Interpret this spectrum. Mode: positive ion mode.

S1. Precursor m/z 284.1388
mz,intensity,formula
83.057,2,
86.089,2,
109.076,3,
130.065,3,
135.092,26,C8H11N2+
139.087,7,C7H11N2O+
146.060,4,
163.087,81,C9H11N2O+
238.133,7,C15H16N3+
256.144,4,
266.129,100,C16H16N3O+
284.139,34,C16H18N3O2+ precursor
Assignment: Likely formula C16H17N3O2 ([M+H]+, ion C16H18N3O2+). Eluted at 213 s.

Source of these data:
Acquired on: Q Exactive
Study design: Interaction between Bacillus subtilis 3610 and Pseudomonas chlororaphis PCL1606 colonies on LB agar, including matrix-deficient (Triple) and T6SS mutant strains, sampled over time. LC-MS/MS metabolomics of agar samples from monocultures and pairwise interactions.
Medium: LB agar
Run type: medium control
Dataset: Pseud Bac timecourse 2
